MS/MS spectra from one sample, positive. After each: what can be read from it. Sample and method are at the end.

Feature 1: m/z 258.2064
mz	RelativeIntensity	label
70.066	3	C4H8N+
81.070	2
95.086	2	C7H11+
114.066	1
222.186	11	C14H24NO+ loss of 2 H2O
240.196	46	C14H26NO2+ loss of H2O
241.200	3
258.206	100	C14H28NO3+ (precursor)
Call: Ion C14H28NO3+, likely [M+H]+ of C14H27NO3; structure open. Elutes at 2.6 min.
Structure candidates for C14H27NO3 [M+H]+, most likely first: CC1NC(CCCCCCCC(=O)O)CCC1O, p=21%; other, p=79%

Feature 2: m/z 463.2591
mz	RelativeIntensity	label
70.066	21	C4H8N+
72.081	19	C4H10N+
74.060	40	C3H8NO+
86.097	91	C5H12N+
104.053	32	C4H10NS+
118.086	18	C5H12NO2+
120.081	16	C8H10N+
169.134	100	C9H17N2O+
173.129	26	C8H17N2O2+
201.124	30	C9H17N2O3+
217.137	78	C10H21N2OS+
219.134	90	C9H19N2O4+
245.133	28
332.164	22	C14H26N3O4S+
Call: Ion C20H39N4O6S+, likely [M+H]+ of C20H38N4O6S; structure open. Class: Carboxylic acids and derivatives. Elutes at 2.6 min.

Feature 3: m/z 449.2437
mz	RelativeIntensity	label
70.065	35	C4H8N+
72.081	14	C4H10N+
84.081	5	C5H10N+
86.097	100	C5H12N+
110.071	4
120.081	4	C8H10N+
124.113	4	C8H14N+
129.102	8	C6H13N2O+
159.113	20	C7H15N2O2+
169.134	20	C9H17N2O+
187.108	16	C8H15N2O3+
217.138	11	C10H21N2OS+
244.165	9	C11H22N3O3+
263.142	12	C11H23N2O3S+
Call: Ion C19H37N4O6S+, likely [M+H]+ of C19H36N4O6S; structure open. Class: Carboxylic acids and derivatives. Elutes at 2.7 min.
Structure candidates for C19H36N4O6S [M+H]+, most likely first: CCC(C)C(NC(=O)C(NC(=O)C(N)CO)C(C)C)C(=O)NC(CCSC)C(=O)O, p=20%; CSCCC(NC(=O)C(CC(C)C)NC(=O)C(NC(=O)C(N)CO)C(C)C)C(=O)O (in silico), p=15%; other, p=65%

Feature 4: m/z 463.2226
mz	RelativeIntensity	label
56.050	11	C3H6N+
69.070	3
70.066	7	C4H8N+
86.097	77	C5H12N+
104.053	100	C4H10NS+
120.081	5	C8H10N+
172.115	5	C9H18NS+
217.137	7	C10H21N2OS+
219.134	7	C9H19N2O4+
245.096	27
245.133	3
Call: The ion is C19H35N4O7S+. Elutes at 2.7 min.

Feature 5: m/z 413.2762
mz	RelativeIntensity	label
70.065	100	C4H8N+
72.081	5	C4H10N+
86.097	30	C5H12N+
126.055	3	C6H8NO2+
132.102	7	C6H14NO2+
141.102	31	C7H13N2O+
169.097	50	C8H13N2O2+
183.149	27	C10H19N2O+
187.108	2	C8H15N2O3+
203.139	11	C9H19N2O3+
211.144	31	C11H19N2O2+
282.181	13	C14H24N3O3+
300.191	52	C14H26N3O4+
413.281	29
Call: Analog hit: diprotin A | CCC(C)C(N)C(=O)N1CCCC1C(=O)NC(C(=O)O)C(C)CC | [M+H]+ | delta +71.0371 | +C3H5NO. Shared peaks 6, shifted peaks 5. Ion C20H37N4O5+, neutral C20H36N4O5. The link is tentative. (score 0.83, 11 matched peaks). Elutes at 2.9 min.

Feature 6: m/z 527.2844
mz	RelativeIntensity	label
70.065	21	C4H8N+
86.096	7	C5H12N+
138.053	16	C5H9NNaO2+
141.102	8	C7H13N2O+
169.097	11	C8H13N2O2+
204.063	6	C9H11NNaO3+
214.047	7	C10H9NNaO3+
251.136	6
300.192	11	C14H26N3O4+
317.147	40	C15H22N2NaO4+
318.151	4
414.200	58	C20H29N3NaO5+
415.201	8
527.285	100	C26H40N4NaO6+ (precursor)
Call: Ion C26H40N4NaO6+, likely [M+Na]+ of C26H40N4O6; structure open. Elutes at 3.1 min.

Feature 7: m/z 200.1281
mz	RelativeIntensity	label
72.081	11	C4H10N+
74.097	11	C4H12N+
88.969	8
96.081	10	C6H10N+
112.112	29	C7H14N+ loss of C3H4O3
128.951	39
131.974	11
135.945	11
146.961	25
153.956	12
154.123	100	C9H16NO+ loss of CH2O2
158.118	22	C8H16NO2+ loss of C2H2O
158.961	10
200.128	44	C10H18NO3+ (precursor)
Call: Ion C10H18NO3+, likely [M+H]+ of C10H17NO3; structure open. Class: Carboxylic acids and derivatives. Elutes at 3.3 min.

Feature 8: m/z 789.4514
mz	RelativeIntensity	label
70.065	76	C4H8N+
72.081	27	C4H10N+
86.097	86	C5H12N+
120.081	100	C8H10N+
143.118	23	C7H15N2O+
167.081	64	C8H11N2O2+
171.113	37	C8H15N2O2+
175.108	9	C7H15N2O3+
185.092	71	C8H13N2O3+
245.128	10	C14H17N2O2+
280.166	32	C14H22N3O3+
298.177	29
397.245	11
472.277	27	C21H38N5O7+
Call: Ion C38H61N8O10+, likely [M+H]+ of C38H60N8O10; structure open. Class: Polypeptides. Elutes at 3.5 min.

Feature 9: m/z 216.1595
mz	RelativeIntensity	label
71.049	7	C4H7O+
80.948	7
86.097	100	C5H12N+
146.118	48	C7H16NO2+ loss of C4H6O
156.139	15	C9H18NO+ loss of C2H4O2
157.026	4
Call: Ion C11H22NO3+, likely [M+H]+ of C11H21NO3; structure open. Class: Carboxylic acids and derivatives. Elutes at 4.0 min.

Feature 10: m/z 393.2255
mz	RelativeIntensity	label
75.886	3
97.115	3
149.023	15	C8H5O3+
150.027	4
375.215	24	C20H32NaO5+ loss of H2O
393.225	100	C20H34NaO6+ (precursor)
Call: Ion C20H34NaO6+, likely [M+Na]+ of C20H34O6; structure open. Elutes at 4.3 min.
Structure candidates for C20H34O6 [M+Na]+, most likely first: 6-keto-PGF1a, CCCCCC(O)C=CC1C(O)CC(O)C1CC(=O)CCCCC(=O)O, p=21%; 19R-Hydroxy-PGE1, CC(O)CCCC(O)C=CC1C(O)CC(=O)C1CCCCCCC(=O)O, p=6%; O=C(O)CCCCCCC1OC1CCC1OC1CCCCCCC(=O)O, p=5%; 19-hydroxyprostaglandin H1, CC(O)CCCC(O)C=CC1C2CC(OO2)C1CCCCCCC(=O)O, p=4%; other, p=64%

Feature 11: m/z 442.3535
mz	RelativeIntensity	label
69.071	6	C5H9+
85.029	100	C4H5O2+
90.977	41
109.101	4
145.050	5	C6H9O4+
220.935	6
433.693	5
442.353	56	C25H48NO5+ (precursor)
Call: The ion is C25H48NO5+. Elutes at 6.1 min.

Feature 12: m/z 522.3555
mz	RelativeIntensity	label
86.097	24	C5H12N+
86.865	5
90.977	7
100.916	6
103.863	6
104.107	86	C5H14NO+
105.070	10	C8H9+
124.094	5
184.073	100	C5H15NO4P+
294.203	7
481.329	33	C24H50O7P+ loss of C2H3N
522.356	7	C26H53NO7P+ (precursor)
Call: The ion is C26H53NO7P+. Class: Glycerophospholipids. Elutes at 6.8 min.
